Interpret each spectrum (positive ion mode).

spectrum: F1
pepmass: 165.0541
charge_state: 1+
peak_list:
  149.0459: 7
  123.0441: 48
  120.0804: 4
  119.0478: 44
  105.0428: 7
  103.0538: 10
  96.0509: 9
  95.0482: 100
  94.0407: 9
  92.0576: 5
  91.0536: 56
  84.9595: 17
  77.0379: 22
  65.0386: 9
Composition C9H9O3+; not identified further. It comes off at 22 s.
Annotated peaks: m/z 123.0441 C7H7O2+ (C2H2O lost); m/z 119.0478 C8H7O+ (CH2O2 lost); m/z 103.0538 C8H7+ (CH2O3 lost); m/z 95.0482 C6H7O+ (C3H2O2 lost); m/z 91.0536 C7H7+ (C2H2O3 lost); m/z 77.0379 C6H5+ (C3H4O3 lost); m/z 65.0386 C5H5+ (C4H4O3 lost)

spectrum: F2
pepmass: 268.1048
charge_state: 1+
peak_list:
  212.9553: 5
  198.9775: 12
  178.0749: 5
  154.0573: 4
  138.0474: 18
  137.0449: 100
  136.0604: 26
Likely formula C10H13N5O4 ([M+H]+, ion C10H14N5O4+). Likely class: Purine nucleosides. It comes off at 29 s.
Annotated peaks: m/z 137.0449 C5H5N4O+ (C5H9NO3 lost)

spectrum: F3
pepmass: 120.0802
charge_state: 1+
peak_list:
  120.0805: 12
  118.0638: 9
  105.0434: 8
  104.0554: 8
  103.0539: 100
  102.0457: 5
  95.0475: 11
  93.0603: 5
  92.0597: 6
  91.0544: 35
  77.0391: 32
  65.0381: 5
Composition C8H10N+; not identified further. It comes off at 39 s.
Annotated peaks: m/z 120.0805 precursor; m/z 103.0539 C8H7+ (NH3 lost); m/z 91.0544 C7H7+ (CH3N lost); m/z 77.0391 C6H5+ (C2H5N lost); m/z 65.0381 C5H5+ (C3H5N lost)

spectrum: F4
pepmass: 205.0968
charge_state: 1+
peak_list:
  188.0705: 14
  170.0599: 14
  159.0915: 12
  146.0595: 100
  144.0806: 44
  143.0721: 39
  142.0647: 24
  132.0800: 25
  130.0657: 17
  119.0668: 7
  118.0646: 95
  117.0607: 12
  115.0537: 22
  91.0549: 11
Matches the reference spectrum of Tryptophan. Formula C11H12N2O2, ion [M+H]+, structure NC(Cc1c[nH]c2ccccc12)C(=O)O. Stereochemistry is not determined. (Organoheterocyclic compounds > Indoles and derivatives). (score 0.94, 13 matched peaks). It comes off at 73 s.
Annotated peaks: m/z 188.0705 C11H10NO2+ (NH3 lost); m/z 170.0599 C11H8NO+ (H2O + NH3 lost); m/z 159.0915 C10H11N2+ tryptophan immonium; m/z 146.0595 C9H8NO+ (C2H5NO lost); m/z 144.0806 C10H10N+ (CH3NO2 lost); m/z 143.0721 C10H9N+•; m/z 142.0647 C10H8N+ (CH5NO2 lost); m/z 132.0800 C9H10N+ (piece *Cc1c[nH]c2ccccc12); m/z 130.0657 C9H8N+ indolylmethyl (quinolinium); m/z 118.0646 C8H8N+ (piece *c1c[nH]c2ccccc12); m/z 115.0537 C9H7+ (C2H6N2O2 lost); m/z 91.0549 C7H7+ (C4H6N2O2 lost)

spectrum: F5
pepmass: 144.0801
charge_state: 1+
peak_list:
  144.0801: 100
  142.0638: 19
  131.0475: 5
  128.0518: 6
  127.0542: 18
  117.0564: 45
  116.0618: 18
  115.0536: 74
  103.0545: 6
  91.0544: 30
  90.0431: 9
Composition C10H10N+; not identified further. Likely class: Indoles and derivatives. It comes off at 91 s.
Annotated peaks: m/z 144.0801 precursor; m/z 127.0542 C10H7+ (NH3 lost); m/z 117.0564 C8H7N+•; m/z 116.0618 C9H8+•; m/z 115.0536 C9H7+ (CH3N lost); m/z 103.0545 C8H7+ (C2H3N lost); m/z 91.0544 C7H7+ (C3H3N lost)

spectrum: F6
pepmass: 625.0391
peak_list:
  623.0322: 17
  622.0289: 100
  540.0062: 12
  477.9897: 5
Not annotated. It comes off at 119 s.

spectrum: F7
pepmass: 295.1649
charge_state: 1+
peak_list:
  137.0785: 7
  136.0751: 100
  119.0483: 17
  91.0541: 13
H-Tyr-Leu-OH, C15H22N2O4, [M+H]+, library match (level 2). SMILES CC(C)CC(NC(=O)C(N)Cc1ccc(O)cc1)C(=O)O The isomer H-Tyr-Ile-OH (CCC(C)C(NC(=O)C(N)Cc1ccc(O)cc1)C(=O)O) fits about as well. It comes off at 159 s.
Annotated peaks: m/z 136.0751 C8H10NO+ (C7H13NO3 lost); m/z 119.0483 C8H7O+ (C7H16N2O3 lost); m/z 91.0541 C7H7+

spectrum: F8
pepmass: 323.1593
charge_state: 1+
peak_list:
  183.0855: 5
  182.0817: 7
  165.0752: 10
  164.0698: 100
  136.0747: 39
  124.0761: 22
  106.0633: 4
Composition C16H23N2O5+; not identified further. It comes off at 202 s.
Annotated peaks: m/z 182.0817 C9H12NO3+ (C7H11NO2 lost); m/z 164.0698 C9H10NO2+ (C7H13NO3 lost); m/z 136.0747 C8H10NO+ (C8H13NO4 lost); m/z 124.0761 C7H10NO+ (C9H13NO4 lost)

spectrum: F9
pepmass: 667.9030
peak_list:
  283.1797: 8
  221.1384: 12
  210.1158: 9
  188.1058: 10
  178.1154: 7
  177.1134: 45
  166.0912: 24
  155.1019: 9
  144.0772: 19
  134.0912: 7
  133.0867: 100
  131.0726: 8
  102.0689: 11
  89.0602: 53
Unknown. It comes off at 259 s.

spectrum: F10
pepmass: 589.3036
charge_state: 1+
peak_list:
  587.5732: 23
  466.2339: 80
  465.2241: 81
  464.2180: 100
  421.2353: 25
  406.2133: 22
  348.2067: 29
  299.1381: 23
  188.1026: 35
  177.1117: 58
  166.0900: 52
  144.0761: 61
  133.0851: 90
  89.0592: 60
Likely formula C33H40N4O6 ([M+H]+, ion C33H41N4O6+). Likely class: Tetrapyrroles and derivatives. It comes off at 285 s.
Annotated peaks: m/z 465.2241 C28H33O6+ (C5H8N4 lost); m/z 348.2067 C22H26N3O+; m/z 299.1381 C17H19N2O3+; m/z 188.1026 C7H14N3O3+; m/z 144.0761 C5H10N3O2+

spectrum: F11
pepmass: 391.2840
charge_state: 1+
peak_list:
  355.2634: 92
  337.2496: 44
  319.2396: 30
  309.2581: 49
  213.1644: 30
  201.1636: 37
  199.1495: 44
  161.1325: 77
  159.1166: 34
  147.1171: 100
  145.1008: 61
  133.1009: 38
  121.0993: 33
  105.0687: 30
Composition C24H39O4+; not identified further. Likely class: Steroids and steroid derivatives. It comes off at 315 s.
Annotated peaks: m/z 355.2634 C24H35O2+ (2 H2O lost); m/z 337.2496 C24H33O+ (3 H2O lost); m/z 319.2396 C24H31+ (H8O4 lost); m/z 309.2581 C23H33+ (CH6O4 lost); m/z 213.1644 C16H21+ (C8H18O4 lost); m/z 201.1636 C15H21+ (C9H18O4 lost); m/z 161.1325 C12H17+; m/z 159.1166 C12H15+; m/z 147.1171 C11H15+; m/z 145.1008 C11H13+; m/z 133.1009 C10H13+; m/z 105.0687 C8H9+

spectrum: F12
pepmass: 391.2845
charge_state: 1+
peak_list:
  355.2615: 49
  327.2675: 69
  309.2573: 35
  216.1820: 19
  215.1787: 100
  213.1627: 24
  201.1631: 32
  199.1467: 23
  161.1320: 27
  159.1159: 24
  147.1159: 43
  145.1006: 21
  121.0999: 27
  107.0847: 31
Putatively 12-Ketolithocholic acid (C24H38O4, [M+H]+): CC(CCC(=O)O)C1CCC2C3CCC4CC(O)CCC4(C)C3CC(=O)C12C. It comes off at 329 s.
Annotated peaks: m/z 355.2615 C24H35O2+ (2 H2O lost); m/z 327.2675 C23H35O+ (CH2O2 + H2O lost); m/z 309.2573 C23H33+ (CH6O4 lost); m/z 215.1787 C16H23+ (C8H16O4 lost); m/z 213.1627 C16H21+ (C8H18O4 lost); m/z 201.1631 C15H21+ (C9H18O4 lost); m/z 199.1467 C15H19+ (C9H20O4 lost); m/z 161.1320 C12H17+; m/z 159.1159 C12H15+; m/z 147.1159 C11H15+; m/z 145.1006 C11H13+; m/z 121.0999 C9H13+; m/z 107.0847 C8H11+

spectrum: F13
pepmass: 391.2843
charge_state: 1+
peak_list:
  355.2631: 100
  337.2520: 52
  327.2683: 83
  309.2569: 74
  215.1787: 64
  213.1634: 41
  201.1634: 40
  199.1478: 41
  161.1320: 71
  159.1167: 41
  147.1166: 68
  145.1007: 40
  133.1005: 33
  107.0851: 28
C24H38O4, seen as [M+H]+. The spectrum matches 12-Ketolithocholic acid, CC(CCC(=O)O)C1CCC2C3CCC4CC(O)CCC4(C)C3CC(=O)C12C (MSI level 2). It comes off at 334 s.
Annotated peaks: m/z 355.2631 C24H35O2+ (2 H2O lost); m/z 337.2520 C24H33O+ (3 H2O lost); m/z 327.2683 C23H35O+ (CH2O2 + H2O lost); m/z 309.2569 C23H33+ (CH6O4 lost); m/z 215.1787 C16H23+ (C8H16O4 lost); m/z 213.1634 C16H21+ (C8H18O4 lost); m/z 201.1634 C15H21+ (C9H18O4 lost); m/z 199.1478 C15H19+ (C9H20O4 lost); m/z 161.1320 C12H17+; m/z 159.1167 C12H15+; m/z 147.1166 C11H15+; m/z 145.1007 C11H13+; m/z 133.1005 C10H13+; m/z 107.0851 C8H11+

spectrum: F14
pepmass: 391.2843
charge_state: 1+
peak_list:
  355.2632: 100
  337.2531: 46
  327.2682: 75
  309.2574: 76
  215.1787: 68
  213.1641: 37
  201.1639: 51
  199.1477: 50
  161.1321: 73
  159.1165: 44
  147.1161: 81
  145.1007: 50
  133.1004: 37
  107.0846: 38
Level 2: 12-Ketolithocholic acid | C24H38O4 | [M+H]+ | CC(CCC(=O)O)C1CCC2C3CCC4CC(O)CCC4(C)C3CC(=O)C12C. It comes off at 335 s.
Annotated peaks: m/z 355.2632 C24H35O2+ (2 H2O lost); m/z 337.2531 C24H33O+ (3 H2O lost); m/z 327.2682 C23H35O+ (CH2O2 + H2O lost); m/z 309.2574 C23H33+ (CH6O4 lost); m/z 215.1787 C16H23+ (C8H16O4 lost); m/z 213.1641 C16H21+ (C8H18O4 lost); m/z 201.1639 C15H21+ (C9H18O4 lost); m/z 199.1477 C15H19+ (C9H20O4 lost); m/z 161.1321 C12H17+; m/z 159.1165 C12H15+; m/z 147.1161 C11H15+; m/z 145.1007 C11H13+; m/z 133.1004 C10H13+; m/z 107.0846 C8H11+

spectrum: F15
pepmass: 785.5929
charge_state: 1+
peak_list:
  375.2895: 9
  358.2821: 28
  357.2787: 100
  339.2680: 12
Composition C48H81O8+; not identified further. Likely class: Steroids and steroid derivatives. It comes off at 342 s.
Annotated peaks: m/z 375.2895 C24H39O3+; m/z 357.2787 C24H37O2+; m/z 339.2680 C24H35O+
Structure candidates for C24H40O4 [2M+H]+, most likely first: ChenoDeoxyCholic acid, CC(CCC(=O)O)C1CCC2C3C(O)CC4CC(O)CCC4(C)C3CCC12C: 30%; Hyodeoxycholic acid, CC(CCC(=O)O)C1CCC2C3CC(O)C4CC(O)CCC4(C)C3CCC12C: 6%; none of these: 64%

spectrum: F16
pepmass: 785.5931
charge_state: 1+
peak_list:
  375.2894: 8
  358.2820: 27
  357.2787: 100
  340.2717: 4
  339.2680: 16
Composition C48H81O8+; not identified further. Likely class: Steroids and steroid derivatives. It comes off at 344 s.
Annotated peaks: m/z 375.2894 C24H39O3+; m/z 357.2787 C24H37O2+; m/z 339.2680 C24H35O+
Structure candidates for C24H40O4 [2M+H]+, most likely first: ChenoDeoxyCholic acid, CC(CCC(=O)O)C1CCC2C3C(O)CC4CC(O)CCC4(C)C3CCC12C: 30%; Hyodeoxycholic acid, CC(CCC(=O)O)C1CCC2C3CC(O)C4CC(O)CCC4(C)C3CCC12C: 6%; none of these: 64%

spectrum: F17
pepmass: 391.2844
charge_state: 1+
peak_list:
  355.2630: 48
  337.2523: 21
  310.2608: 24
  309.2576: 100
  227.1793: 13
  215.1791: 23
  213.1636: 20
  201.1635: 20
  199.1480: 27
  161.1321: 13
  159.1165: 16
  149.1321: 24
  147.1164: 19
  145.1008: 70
Putatively 12-Ketolithocholic acid (C24H38O4, [M+H]+): CC(CCC(=O)O)C1CCC2C3CCC4CC(O)CCC4(C)C3CC(=O)C12C A positional isomer or stereoisomer could give the same spectrum. It comes off at 347 s.
Annotated peaks: m/z 355.2630 C24H35O2+ (2 H2O lost); m/z 337.2523 C24H33O+ (3 H2O lost); m/z 309.2576 C23H33+ (CH6O4 lost); m/z 227.1793 C17H23+ (C7H16O4 lost); m/z 215.1791 C16H23+ (C8H16O4 lost); m/z 213.1636 C16H21+ (C8H18O4 lost); m/z 201.1635 C15H21+ (C9H18O4 lost); m/z 199.1480 C15H19+ (C9H20O4 lost); m/z 161.1321 C12H17+; m/z 159.1165 C12H15+; m/z 149.1321 C11H17+; m/z 147.1164 C11H15+; m/z 145.1008 C11H13+

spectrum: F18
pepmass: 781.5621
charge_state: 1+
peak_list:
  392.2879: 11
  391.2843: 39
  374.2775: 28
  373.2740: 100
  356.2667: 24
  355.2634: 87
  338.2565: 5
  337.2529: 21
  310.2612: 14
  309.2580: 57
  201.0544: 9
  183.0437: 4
Composition C48H77O8+; not identified further. Likely class: Steroids and steroid derivatives. It comes off at 347 s.
Annotated peaks: m/z 391.2843 C24H39O4+; m/z 373.2740 C24H37O3+; m/z 355.2634 C24H35O2+; m/z 337.2529 C24H33O+; m/z 309.2580 C23H33+; m/z 201.0544 C12H9O3+; m/z 183.0437 C12H7O2+

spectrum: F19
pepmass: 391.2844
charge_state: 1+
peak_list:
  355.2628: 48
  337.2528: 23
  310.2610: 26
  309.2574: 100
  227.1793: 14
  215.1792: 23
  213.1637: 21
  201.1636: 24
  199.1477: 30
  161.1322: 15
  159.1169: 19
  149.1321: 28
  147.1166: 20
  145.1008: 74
Putatively 12-Ketolithocholic acid (C24H38O4, [M+H]+): CC(CCC(=O)O)C1CCC2C3CCC4CC(O)CCC4(C)C3CC(=O)C12C. (Lipids and lipid-like molecules / Steroids and steroid derivatives). It comes off at 348 s.
Annotated peaks: m/z 355.2628 C24H35O2+ (2 H2O lost); m/z 337.2528 C24H33O+ (3 H2O lost); m/z 309.2574 C23H33+ (CH6O4 lost); m/z 227.1793 C17H23+ (C7H16O4 lost); m/z 215.1792 C16H23+ (C8H16O4 lost); m/z 213.1637 C16H21+ (C8H18O4 lost); m/z 201.1636 C15H21+ (C9H18O4 lost); m/z 199.1477 C15H19+ (C9H20O4 lost); m/z 161.1322 C12H17+; m/z 159.1169 C12H15+; m/z 149.1321 C11H17+; m/z 147.1166 C11H15+; m/z 145.1008 C11H13+

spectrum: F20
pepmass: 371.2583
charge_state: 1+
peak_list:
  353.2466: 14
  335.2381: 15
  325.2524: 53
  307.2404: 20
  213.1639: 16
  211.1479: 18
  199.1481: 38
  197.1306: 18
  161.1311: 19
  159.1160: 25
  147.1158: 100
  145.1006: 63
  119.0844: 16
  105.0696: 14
Composition C24H35O3+; not identified further. Likely class: Steroids and steroid derivatives. Possibly formed in the source. It comes off at 350 s.
Annotated peaks: m/z 353.2466 C24H33O2+ (H2O lost); m/z 335.2381 C24H31O+ (2 H2O lost); m/z 325.2524 C23H33O+ (CH2O2 lost); m/z 307.2404 C23H31+ (CH2O2 + H2O lost); m/z 213.1639 C16H21+ (C8H14O3 lost); m/z 211.1479 C16H19+ (C8H16O3 lost); m/z 199.1481 C15H19+ (C9H16O3 lost); m/z 197.1306 C15H17+ (C9H18O3 lost); m/z 161.1311 C12H17+; m/z 159.1160 C12H15+; m/z 147.1158 C11H15+; m/z 145.1006 C11H13+; m/z 119.0844 C9H11+; m/z 105.0696 C8H9+

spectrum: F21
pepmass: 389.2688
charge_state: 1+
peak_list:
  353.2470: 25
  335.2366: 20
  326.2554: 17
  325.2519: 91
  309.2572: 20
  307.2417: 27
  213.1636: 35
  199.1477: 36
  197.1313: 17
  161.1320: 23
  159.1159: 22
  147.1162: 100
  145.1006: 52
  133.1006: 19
Composition C24H37O4+; not identified further. Likely class: Steroids and steroid derivatives. It comes off at 351 s.
Annotated peaks: m/z 353.2470 C24H33O2+ (2 H2O lost); m/z 335.2366 C24H31O+ (3 H2O lost); m/z 325.2519 C23H33O+ (CH2O2 + H2O lost); m/z 309.2572 C23H33+ (CH4O4 lost); m/z 307.2417 C23H31+ (CH6O4 lost); m/z 213.1636 C16H21+ (C8H16O4 lost); m/z 199.1477 C15H19+ (C9H18O4 lost); m/z 197.1313 C15H17+ (C9H20O4 lost); m/z 161.1320 C12H17+; m/z 159.1159 C12H15+; m/z 147.1162 C11H15+; m/z 145.1006 C11H13+; m/z 133.1006 C10H13+

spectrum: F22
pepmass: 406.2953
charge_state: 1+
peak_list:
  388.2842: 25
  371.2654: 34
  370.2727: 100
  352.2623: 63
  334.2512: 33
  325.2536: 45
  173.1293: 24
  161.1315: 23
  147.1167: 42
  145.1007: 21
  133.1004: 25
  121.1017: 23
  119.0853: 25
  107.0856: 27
Composition C24H40NO4+; not identified further. Likely class: Steroids and steroid derivatives. It comes off at 352 s.
Annotated peaks: m/z 388.2842 C24H38NO3+ (H2O lost); m/z 370.2727 C24H36NO2+ (2 H2O lost); m/z 352.2623 C24H34NO+ (3 H2O lost); m/z 334.2512 C24H32N+ (H8O4 lost); m/z 325.2536 C23H33O+ (CH7NO3 lost); m/z 161.1315 C12H17+; m/z 147.1167 C11H15+; m/z 145.1007 C11H13+; m/z 133.1004 C10H13+; m/z 121.1017 C9H13+; m/z 119.0853 C9H11+; m/z 107.0856 C8H11+
Structure candidates for C24H39NO4 [M+H]+, most likely first: CC(CCC(=O)O)C1CCC2C3CCC4CC(O)CCC4(C)C3CC(=O)NC12C: 7%; CC(CCC(=O)O)C1CCC2C3C(=NO)CC4CC(O)CCC4(C)C3CCC12C: 6%; CC(CCC(N)=O)C1CCC2C3C(O)CC4CC(O)CCC4(C)C3CC(=O)C12C: 4%; none of these: 83%

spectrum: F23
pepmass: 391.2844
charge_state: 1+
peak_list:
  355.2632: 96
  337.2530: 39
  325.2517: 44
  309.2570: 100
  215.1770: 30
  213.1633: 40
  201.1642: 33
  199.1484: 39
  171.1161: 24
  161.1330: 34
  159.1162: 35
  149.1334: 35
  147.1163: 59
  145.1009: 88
[M+H]+ of C24H38O4. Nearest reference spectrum 12-Ketolithocholic acid, CC(CCC(=O)O)C1CCC2C3CCC4CC(O)CCC4(C)C3CC(=O)C12C; the fit is partial, so an isomer is as likely. (Lipids and lipid-like molecules / Steroids and steroid derivatives). It comes off at 353 s.
Annotated peaks: m/z 355.2632 C24H35O2+ (2 H2O lost); m/z 337.2530 C24H33O+ (3 H2O lost); m/z 309.2570 C23H33+ (CH6O4 lost); m/z 213.1633 C16H21+ (C8H18O4 lost); m/z 201.1642 C15H21+ (C9H18O4 lost); m/z 199.1484 C15H19+ (C9H20O4 lost); m/z 171.1161 C13H15+; m/z 161.1330 C12H17+; m/z 159.1162 C12H15+; m/z 147.1163 C11H15+; m/z 145.1009 C11H13+

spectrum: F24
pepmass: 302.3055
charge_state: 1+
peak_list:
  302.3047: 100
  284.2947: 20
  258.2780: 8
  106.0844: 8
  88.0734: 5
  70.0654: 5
Composition C18H40NO2+; not identified further. It comes off at 358 s.
Annotated peaks: m/z 302.3047 precursor; m/z 284.2947 C18H38NO+ (H2O lost); m/z 258.2780 C16H36NO+ (C2H4O lost)

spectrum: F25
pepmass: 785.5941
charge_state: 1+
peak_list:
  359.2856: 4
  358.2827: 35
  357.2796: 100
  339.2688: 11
Composition C48H81O8+; not identified further. Likely class: Steroids and steroid derivatives. It comes off at 366 s.
Annotated peaks: m/z 357.2796 C24H37O2+; m/z 339.2688 C24H35O+

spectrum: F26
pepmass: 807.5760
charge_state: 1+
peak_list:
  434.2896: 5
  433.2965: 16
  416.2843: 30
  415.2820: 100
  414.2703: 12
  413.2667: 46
Composition C48H80NaO8+; not identified further. Likely class: Steroids and steroid derivatives. It comes off at 373 s.

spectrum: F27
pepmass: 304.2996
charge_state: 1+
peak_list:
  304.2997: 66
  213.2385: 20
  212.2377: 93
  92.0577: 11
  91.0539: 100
Benzododecinium, CCCCCCCCCCCC[N+](C)(C)Cc1ccccc1 or a close isomer (C21H38N, [M]+). Likely class: Benzene and substituted derivatives. It comes off at 385 s.
Annotated peaks: m/z 304.2997 precursor; m/z 212.2377 C14H30N+ (C7H8 lost); m/z 91.0539 C7H7+
Structure candidates for C21H38N [M]+, most likely first: Benzododecinium, CCCCCCCCCCCC[N+](C)(C)Cc1ccccc1: 96%; none of these: 4%

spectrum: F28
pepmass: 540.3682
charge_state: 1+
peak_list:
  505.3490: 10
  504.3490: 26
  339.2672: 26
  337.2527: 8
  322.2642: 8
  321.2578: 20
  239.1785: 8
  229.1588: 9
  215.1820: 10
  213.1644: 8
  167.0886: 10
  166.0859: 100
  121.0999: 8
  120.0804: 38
C33H49NO5, seen as [M+H]+. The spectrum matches Phe-DCA, CC(CCC(=O)NC(Cc1ccccc1)C(=O)O)C1CCC2C3CCC4CC(O)CCC4(C)C3CC(O)C12C (MSI level 2). Could also be Phenylalanine conjugated chenodeoxycholic acid (CC(CCC(=O)NC(Cc1ccccc1)C(=O)O)C1CCC2C3C(O)CC4CC(O)CCC4(C)C3CCC12C). It comes off at 385 s.
Annotated peaks: m/z 339.2672 C24H35O+; m/z 321.2578 C24H33+; m/z 239.1785 C18H23+; m/z 229.1588 C16H21O+; m/z 213.1644 C16H21+; m/z 166.0859 C9H12NO2+; m/z 121.0999 C9H13+; m/z 120.0804 C8H10N+

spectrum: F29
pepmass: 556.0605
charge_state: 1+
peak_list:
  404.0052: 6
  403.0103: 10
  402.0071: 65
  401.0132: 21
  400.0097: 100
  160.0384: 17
Tentative: Fluralaner (C22H17Cl2F6N3O3, [M+H]+), Cc1cc(C2=NOC(c3cc(Cl)cc(Cl)c3)(C(F)(F)F)C2)ccc1C(=O)NCC(=O)NCC(F)(F)F, or a close isomer. Belongs to Benzene and substituted derivatives. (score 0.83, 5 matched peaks). It comes off at 411 s.
Annotated peaks: m/z 160.0384 C9H6NO2+

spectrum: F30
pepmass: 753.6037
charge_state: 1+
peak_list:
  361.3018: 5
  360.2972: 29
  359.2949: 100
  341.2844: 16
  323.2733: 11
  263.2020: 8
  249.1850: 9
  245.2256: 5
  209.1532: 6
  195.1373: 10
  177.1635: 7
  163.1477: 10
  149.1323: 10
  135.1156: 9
Composition C48H81O6+; not identified further. Likely class: Steroids and steroid derivatives. It comes off at 421 s.
Annotated peaks: m/z 359.2949 C24H39O2+; m/z 341.2844 C24H37O+; m/z 323.2733 C24H35+; m/z 249.1850 C16H25O2+; m/z 245.2256 C18H29+; m/z 209.1532 C13H21O2+; m/z 195.1373 C12H19O2+; m/z 177.1635 C13H21+; m/z 163.1477 C12H19+; m/z 149.1323 C11H17+; m/z 135.1156 C10H15+

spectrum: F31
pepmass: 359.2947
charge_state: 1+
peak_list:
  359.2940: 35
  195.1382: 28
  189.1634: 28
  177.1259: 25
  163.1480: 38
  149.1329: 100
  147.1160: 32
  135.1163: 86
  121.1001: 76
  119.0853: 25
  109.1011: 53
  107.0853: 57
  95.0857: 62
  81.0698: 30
Composition C24H39O2+; not identified further. It comes off at 423 s.
Annotated peaks: m/z 359.2940 precursor; m/z 195.1382 C12H19O2+ (C12H20 lost); m/z 189.1634 C14H21+ (C10H18O2 lost); m/z 177.1259 C12H17O+ (C12H22O lost); m/z 163.1480 C12H19+ (C12H20O2 lost); m/z 149.1329 C11H17+; m/z 147.1160 C11H15+; m/z 135.1163 C10H15+; m/z 121.1001 C9H13+; m/z 119.0853 C9H11+; m/z 109.1011 C8H13+; m/z 107.0853 C8H11+; m/z 95.0857 C7H11+; m/z 81.0698 C6H9+

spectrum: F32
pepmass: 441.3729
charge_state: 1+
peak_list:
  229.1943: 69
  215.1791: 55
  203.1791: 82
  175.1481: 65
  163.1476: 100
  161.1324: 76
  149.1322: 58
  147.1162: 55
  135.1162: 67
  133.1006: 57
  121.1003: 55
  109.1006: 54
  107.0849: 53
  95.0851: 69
Level 2: Soyaspongenol C | C30H48O2 | [M+H]+ | CC1(C)C=CC2(C)CCC3(C)C(=CCC4C5(C)CCC(O)C(C)(CO)C5CCC43C)C2C1. It comes off at 442 s.
Annotated peaks: m/z 229.1943 C17H25+; m/z 215.1791 C16H23+; m/z 203.1791 C15H23+; m/z 175.1481 C13H19+; m/z 163.1476 C12H19+; m/z 161.1324 C12H17+; m/z 149.1322 C11H17+; m/z 147.1162 C11H15+; m/z 135.1162 C10H15+; m/z 133.1006 C10H13+; m/z 121.1003 C9H13+; m/z 109.1006 C8H13+; m/z 107.0849 C8H11+; m/z 95.0851 C7H11+

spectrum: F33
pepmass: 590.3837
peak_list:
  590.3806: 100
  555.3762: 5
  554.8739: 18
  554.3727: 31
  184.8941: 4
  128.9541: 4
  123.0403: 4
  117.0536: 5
No annotation. It comes off at 483 s.

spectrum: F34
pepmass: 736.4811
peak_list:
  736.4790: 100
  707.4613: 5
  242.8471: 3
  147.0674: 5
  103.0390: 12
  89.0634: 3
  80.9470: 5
Not annotated. It comes off at 505 s.

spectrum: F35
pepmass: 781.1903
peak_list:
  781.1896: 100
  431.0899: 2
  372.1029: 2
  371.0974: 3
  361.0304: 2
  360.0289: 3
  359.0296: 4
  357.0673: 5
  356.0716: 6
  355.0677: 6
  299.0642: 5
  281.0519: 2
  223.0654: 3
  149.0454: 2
Unknown. It comes off at 603 s.

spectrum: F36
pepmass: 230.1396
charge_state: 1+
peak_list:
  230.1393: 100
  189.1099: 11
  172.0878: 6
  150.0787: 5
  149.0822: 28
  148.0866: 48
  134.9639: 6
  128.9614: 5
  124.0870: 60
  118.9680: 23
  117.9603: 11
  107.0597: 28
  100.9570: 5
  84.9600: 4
Composition C12H16N5+; not identified further. Likely class: Diazines. It comes off at 735 s.
Annotated peaks: m/z 230.1393 precursor; m/z 149.0822 C7H9N4+ (C5H7N lost); m/z 148.0866 C8H10N3+ (C4H6N2 lost); m/z 124.0870 C6H10N3+ (C6H6N2 lost); m/z 107.0597 C6H7N2+ (C6H9N3 lost)

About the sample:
Species: Acinonyx jubatus
Acquired on: maXis
This injection: health: unhealthy; treatment: original diet (Special Beef); method: C18 positive ESI maXis; material: feces
Data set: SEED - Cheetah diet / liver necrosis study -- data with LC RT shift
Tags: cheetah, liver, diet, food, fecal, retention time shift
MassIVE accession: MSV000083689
